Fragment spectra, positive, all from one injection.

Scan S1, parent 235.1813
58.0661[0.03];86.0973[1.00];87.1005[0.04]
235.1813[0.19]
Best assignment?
C14H23N2O+; most likely C14H22N2O as [M+H]+. No structure assigned. Likely class: Benzene and substituted derivatives. Observed at 106 s.
Peak formulas, by exact mass: 86.0973 C5H12N+; 235.1813 precursor

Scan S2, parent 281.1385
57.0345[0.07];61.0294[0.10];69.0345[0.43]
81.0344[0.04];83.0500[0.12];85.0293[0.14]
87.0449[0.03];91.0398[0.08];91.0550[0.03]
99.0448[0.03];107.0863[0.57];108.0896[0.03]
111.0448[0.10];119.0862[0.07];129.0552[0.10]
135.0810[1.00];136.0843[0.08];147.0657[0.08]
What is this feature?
The ion is C15H21O5+. Observed at 126 s.
Possible structures for C15H22O6 [M+H-H2O]+ (probability): 0.27 Cc1ccc(C2OC(CO)C(O)C(C(O)CO)O2)cc1C; 0.09 Cc1ccc(C2OCC(O)C(C(O)C(O)CO)O2)cc1C; 0.07 Cc1ccc(C2OCC(O)C(C(O)C(O)CO)O2)c(C)c1; 0.57 something else
Peak formulas, by exact mass: 57.0345 C3H5O+; 61.0294 C2H5O2+; 69.0345 C4H5O+; 81.0344 C5H5O+; 83.0500 C5H7O+; 85.0293 C4H5O2+; 91.0398 C3H7O3+; 107.0863 C8H11+; 111.0448 C6H7O2+; 119.0862 C9H11+; 129.0552 C6H9O3+; 135.0810 C9H11O+; 147.0657 C6H11O4+

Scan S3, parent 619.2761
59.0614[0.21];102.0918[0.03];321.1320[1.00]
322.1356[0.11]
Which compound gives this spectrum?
No annotation. Observed at 112 s.

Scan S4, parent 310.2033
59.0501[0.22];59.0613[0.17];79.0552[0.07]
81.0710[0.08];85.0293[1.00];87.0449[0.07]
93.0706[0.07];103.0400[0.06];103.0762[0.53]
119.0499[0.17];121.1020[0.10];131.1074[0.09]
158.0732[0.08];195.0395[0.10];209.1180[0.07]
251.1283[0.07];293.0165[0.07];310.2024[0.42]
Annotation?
Level 3: CAR 10:3 | C17H27NO4 | [M+H]+. Observed at 114 s.
Peak formulas, by exact mass: 59.0501 C3H7O+; 79.0552 C6H7+; 81.0710 C6H9+; 85.0293 C4H5O2+; 87.0449 C4H7O2+; 93.0706 C7H9+; 103.0400 C4H7O3+; 103.0762 C5H11O2+; 119.0499 C8H7O+; 121.1020 C9H13+; 131.1074 C7H15O2+; 209.1180 C12H17O3+; 251.1283 C14H19O4+; 310.2024 precursor

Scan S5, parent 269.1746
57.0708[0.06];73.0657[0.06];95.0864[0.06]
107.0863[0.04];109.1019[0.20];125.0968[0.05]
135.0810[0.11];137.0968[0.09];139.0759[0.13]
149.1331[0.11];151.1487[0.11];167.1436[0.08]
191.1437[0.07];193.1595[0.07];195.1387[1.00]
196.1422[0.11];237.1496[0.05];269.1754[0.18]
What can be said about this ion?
C15H25O4+; most likely C15H24O4 as [M+H]+. No structure assigned. Observed at 135 s.
Peak formulas, by exact mass: 57.0708 C4H9+; 73.0657 C4H9O+; 95.0864 C7H11+; 107.0863 C8H11+; 109.1019 C8H13+; 125.0968 C8H13O+; 135.0810 C9H11O+; 137.0968 C9H13O+; 139.0759 C8H11O2+; 149.1331 C11H17+; 151.1487 C11H19+; 167.1436 C11H19O+; 191.1437 C13H19O+; 193.1595 C13H21O+; 195.1387 C12H19O2+; 237.1496 C14H21O3+; 269.1754 precursor

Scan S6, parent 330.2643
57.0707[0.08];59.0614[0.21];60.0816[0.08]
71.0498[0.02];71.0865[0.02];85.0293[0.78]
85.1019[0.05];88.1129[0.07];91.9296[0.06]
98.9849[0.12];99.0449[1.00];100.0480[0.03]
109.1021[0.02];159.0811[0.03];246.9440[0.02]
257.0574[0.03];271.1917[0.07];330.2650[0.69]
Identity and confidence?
Lipid: CAR 11:0 (C18H35NO4, [M+H]+). Branching and the place of the chain on the backbone are not determined. Observed at 123 s.
Peak formulas, by exact mass: 57.0707 C4H9+; 60.0816 C3H10N+; 85.0293 C4H5O2+; 85.1019 C6H13+; 88.1129 C5H14N+; 99.0449 C5H7O2+; 271.1917 C15H27O4+; 330.2650 precursor

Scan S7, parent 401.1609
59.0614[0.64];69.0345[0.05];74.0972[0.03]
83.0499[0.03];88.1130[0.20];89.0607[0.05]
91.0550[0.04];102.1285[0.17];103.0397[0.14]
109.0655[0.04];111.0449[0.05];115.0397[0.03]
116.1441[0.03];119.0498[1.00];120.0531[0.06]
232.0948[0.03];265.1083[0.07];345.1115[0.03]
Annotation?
C22H25O7+; most likely C22H24O7 as [M+H]+. No structure assigned. Likely class: Benzene and substituted derivatives. Observed at 114 s.
Possible structures for C22H24O7 [M+H]+ (probability): 0.28 Cc1ccc(C(=O)OCC2OC(O)C(C)(O)C2OC(=O)c2ccc(C)cc2)cc1; 0.72 something else
Peak formulas, by exact mass: 69.0345 C4H5O+; 89.0607 C4H9O2+; 91.0550 C7H7+; 103.0397 C4H7O3+; 111.0449 C6H7O2+; 119.0498 C8H7O+; 265.1083 C14H17O5+

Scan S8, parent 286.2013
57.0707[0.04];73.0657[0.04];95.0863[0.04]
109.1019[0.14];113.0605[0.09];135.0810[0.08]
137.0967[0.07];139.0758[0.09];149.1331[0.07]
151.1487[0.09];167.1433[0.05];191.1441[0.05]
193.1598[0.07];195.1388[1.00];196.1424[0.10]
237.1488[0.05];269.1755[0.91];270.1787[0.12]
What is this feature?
The ion is C15H28NO4+. Observed at 136 s.
Peak formulas, by exact mass: 57.0707 C4H9+; 109.1019 C8H13+; 113.0605 C6H9O2+; 135.0810 C9H11O+; 137.0967 C9H13O+; 139.0758 C8H11O2+; 149.1331 C11H17+; 151.1487 C11H19+; 167.1433 C11H19O+; 191.1441 C13H19O+; 193.1598 C13H21O+; 195.1388 C12H19O2+; 237.1488 C14H21O3+; 269.1755 C15H25O4+

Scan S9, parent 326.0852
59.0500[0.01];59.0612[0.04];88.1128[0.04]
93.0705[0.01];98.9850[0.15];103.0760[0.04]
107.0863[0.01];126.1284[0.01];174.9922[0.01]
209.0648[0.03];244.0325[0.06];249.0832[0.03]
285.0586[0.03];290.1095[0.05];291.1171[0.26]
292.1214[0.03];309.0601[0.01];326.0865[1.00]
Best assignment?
Midazolam, Cc1ncc2n1-c1ccc(Cl)cc1C(c1ccccc1F)=NC2; C18H13ClFN3, [M+H]+. No standard was run. Likely class: Benzodiazepines. Observed at 123 s.
Possible structures for C18H13ClFN3 [M+H]+ (probability): 0.92 Midazolam, Cc1ncc2n1-c1ccc(Cl)cc1C(c1ccccc1F)=NC2; 0.08 something else
Peak formulas, by exact mass: 59.0612 C2H7N2+; 93.0705 C7H9+; 107.0863 C8H11+; 209.0648 C14H8FN+•; 244.0325 C14H8ClFN+; 249.0832 C16H10FN2+; 290.1095 C18H13FN3+; 291.1171 C18H14FN3+•; 309.0601 C18H11ClFN2+; 326.0865 precursor

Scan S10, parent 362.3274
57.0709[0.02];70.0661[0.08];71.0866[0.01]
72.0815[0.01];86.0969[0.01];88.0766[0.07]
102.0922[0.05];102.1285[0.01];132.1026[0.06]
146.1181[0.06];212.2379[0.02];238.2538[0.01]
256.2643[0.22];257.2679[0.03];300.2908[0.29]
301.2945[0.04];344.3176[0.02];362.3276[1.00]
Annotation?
The ion is C20H44NO4+. Observed at 128 s.
Peak formulas, by exact mass: 57.0709 C4H9+; 70.0661 C4H8N+; 71.0866 C5H11+; 86.0969 C5H12N+; 88.0766 C4H10NO+; 102.0922 C5H12NO+; 102.1285 C6H16N+; 132.1026 C6H14NO2+; 146.1181 C7H16NO2+; 212.2379 C14H30N+; 256.2643 C16H34NO+; 300.2908 C18H38NO2+; 344.3176 C20H42NO3+; 362.3276 precursor

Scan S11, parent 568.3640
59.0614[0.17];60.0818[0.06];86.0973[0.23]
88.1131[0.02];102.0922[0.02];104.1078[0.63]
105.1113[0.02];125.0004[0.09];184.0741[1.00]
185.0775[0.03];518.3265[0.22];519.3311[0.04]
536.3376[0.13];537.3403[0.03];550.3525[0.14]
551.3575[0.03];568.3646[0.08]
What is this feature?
C27H55NO9P+; most likely C27H54NO9P as [M+H]+. No structure assigned. Observed at 119 s.
Possible structures for C27H54NO9P [M+H]+ (probability): 0.14 COC(=O)CCCCCCCCCCCCCCCCC(=O)OCC(O)COP(=O)([O-])OCC[N+](C)(C)C (in silico); 0.86 something else
Peak formulas, by exact mass: 60.0818 C3H10N+; 86.0973 C5H12N+; 104.1078 C5H14NO+; 125.0004 C2H6O4P+; 518.3265 C26H49NO7P+; 536.3376 C26H51NO8P+; 550.3525 C27H53NO8P+; 568.3646 precursor

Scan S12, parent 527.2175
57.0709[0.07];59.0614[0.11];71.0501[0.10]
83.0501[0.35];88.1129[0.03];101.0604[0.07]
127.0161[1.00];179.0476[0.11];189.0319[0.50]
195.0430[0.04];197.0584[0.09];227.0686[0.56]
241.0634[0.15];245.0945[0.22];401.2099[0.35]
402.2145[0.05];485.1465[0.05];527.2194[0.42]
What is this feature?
C22H41O10P2+; most likely C22H40O10P2 as [M+H]+. No structure assigned. Observed at 137 s.
Possible structures for C22H40O10P2 [M+H]+ (probability): 0.13 COP(=O)(OC)OCC(CO)(CO)COP(=O)(OC)Oc1ccc(C(C)(C)C)cc1C(C)(C)C (in silico); 0.04 COP(=O)(OC)OCC(CO)(CO)COP(=O)(OC)Oc1c(C(C)(C)C)cccc1C(C)(C)C (in silico); 0.83 something else
Peak formulas, by exact mass: 57.0709 C4H9+; 71.0501 C4H7O+; 83.0501 C5H7O+; 101.0604 C5H9O2+; 127.0161 C2H8O4P+; 179.0476 C6H12O4P+; 189.0319 C7H10O4P+; 195.0430 C6H12O5P+; 197.0584 C6H14O5P+; 227.0686 C7H16O6P+; 241.0634 C11H14O4P+; 245.0945 C11H18O4P+; 401.2099 C20H34O6P+; 527.2194 precursor

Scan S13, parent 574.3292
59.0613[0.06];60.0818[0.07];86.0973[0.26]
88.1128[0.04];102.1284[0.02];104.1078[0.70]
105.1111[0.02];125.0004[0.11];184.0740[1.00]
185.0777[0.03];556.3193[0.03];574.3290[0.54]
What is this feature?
The ion is C26H54ClNO8P+. Observed at 149 s.
Possible structures for C26H54ClNO8P [M]+ (probability): 0.14 CCCCCCCCC(O)C(Cl)CCCCCCCC(=O)OC(CO)CO[P+]([O-])(O)OCC[N+](C)(C)C; 0.86 something else
Peak formulas, by exact mass: 60.0818 C3H10N+; 86.0973 C5H12N+; 104.1078 C5H14NO+; 574.3290 precursor

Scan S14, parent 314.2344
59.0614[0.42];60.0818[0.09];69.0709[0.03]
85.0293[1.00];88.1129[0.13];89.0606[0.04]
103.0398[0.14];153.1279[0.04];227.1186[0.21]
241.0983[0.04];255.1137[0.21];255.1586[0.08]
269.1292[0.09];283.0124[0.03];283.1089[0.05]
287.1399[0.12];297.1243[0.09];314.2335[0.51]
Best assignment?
[M+H]+ of CAR 10:1, C17H31NO4 (rule-based lipid annotation). Double-bond position and branching are not determined. Observed at 112 s.
Peak formulas, by exact mass: 60.0818 C3H10N+; 85.0293 C4H5O2+; 88.1129 C5H14N+; 103.0398 C4H7O3+; 314.2335 precursor

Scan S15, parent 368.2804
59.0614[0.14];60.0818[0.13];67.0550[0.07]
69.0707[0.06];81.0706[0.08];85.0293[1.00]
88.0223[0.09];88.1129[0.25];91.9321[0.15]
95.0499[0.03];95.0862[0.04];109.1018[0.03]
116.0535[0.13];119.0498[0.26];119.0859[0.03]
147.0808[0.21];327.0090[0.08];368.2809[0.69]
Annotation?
The ion is C21H38NO4+. Likely class: Fatty Acyls. Observed at 134 s.
Peak formulas, by exact mass: 60.0818 C3H10N+; 67.0550 C5H7+; 69.0707 C5H9+; 81.0706 C6H9+; 85.0293 C4H5O2+; 88.1129 C5H14N+; 119.0498 C8H7O+; 147.0808 C10H11O+; 368.2809 precursor

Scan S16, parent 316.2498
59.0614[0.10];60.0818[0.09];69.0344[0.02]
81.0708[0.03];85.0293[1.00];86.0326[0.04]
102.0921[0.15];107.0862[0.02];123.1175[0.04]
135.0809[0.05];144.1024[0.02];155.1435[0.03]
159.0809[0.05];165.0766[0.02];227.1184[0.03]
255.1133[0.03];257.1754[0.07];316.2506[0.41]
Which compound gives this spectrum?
[M+H]+ of CAR 10:0, C17H33NO4 (rule-based lipid annotation). Observed at 115 s.
Peak formulas, by exact mass: 60.0818 C3H10N+; 85.0293 C4H5O2+; 102.0921 C5H12NO+; 135.0809 C9H11O+; 159.0809 C11H11O+; 257.1754 C14H25O4+; 316.2506 precursor

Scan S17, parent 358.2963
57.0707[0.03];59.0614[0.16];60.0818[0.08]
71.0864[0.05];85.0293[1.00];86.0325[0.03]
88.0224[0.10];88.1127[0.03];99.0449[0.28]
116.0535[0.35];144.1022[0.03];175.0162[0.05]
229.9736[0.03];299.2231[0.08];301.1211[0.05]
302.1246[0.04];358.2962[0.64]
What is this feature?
Fragments are those of a acylcarnitine. Mass fits CAR 13:0, C20H39NO4, as [M+H]+. Observed at 149 s.
Peak formulas, by exact mass: 60.0818 C3H10N+; 71.0864 C5H11+; 85.0293 C4H5O2+; 99.0449 C5H7O2+; 299.2231 C17H31O4+; 358.2962 precursor

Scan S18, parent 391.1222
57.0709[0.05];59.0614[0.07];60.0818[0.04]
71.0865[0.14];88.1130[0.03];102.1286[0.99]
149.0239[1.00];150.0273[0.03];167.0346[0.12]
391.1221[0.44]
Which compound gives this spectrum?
C14H24NaO11+; most likely C14H24O11 as [M+Na]+. No structure assigned. Another ion of the same compound would help confirm this. Observed at 107 s.
Peak formulas, by exact mass: 57.0709 C4H9+; 71.0865 C5H11+; 149.0239 C8H5O3+; 167.0346 C8H7O4+; 391.1221 precursor

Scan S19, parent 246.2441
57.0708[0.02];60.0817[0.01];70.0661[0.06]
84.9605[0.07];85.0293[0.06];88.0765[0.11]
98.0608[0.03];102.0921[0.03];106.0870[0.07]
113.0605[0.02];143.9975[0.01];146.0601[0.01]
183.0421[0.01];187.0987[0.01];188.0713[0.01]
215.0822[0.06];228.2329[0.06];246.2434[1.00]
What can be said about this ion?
The ion is C14H32NO2+. Observed at 114 s.
Peak formulas, by exact mass: 57.0708 C4H9+; 228.2329 C14H30NO+; 246.2434 precursor

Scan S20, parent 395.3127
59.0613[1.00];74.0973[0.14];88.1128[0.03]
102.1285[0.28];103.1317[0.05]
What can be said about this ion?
The ion is C19H43N2O6+. Another ion of the same compound would help confirm this. Observed at 107 s.
Peak formulas, by exact mass: 59.0613 C2H7N2+; 74.0973 C4H12N+; 102.1285 C6H16N+

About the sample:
Instrument: Q-Exactive
Preparation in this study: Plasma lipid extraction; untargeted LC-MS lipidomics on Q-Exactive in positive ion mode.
This injection: run type: pooled QC
Title: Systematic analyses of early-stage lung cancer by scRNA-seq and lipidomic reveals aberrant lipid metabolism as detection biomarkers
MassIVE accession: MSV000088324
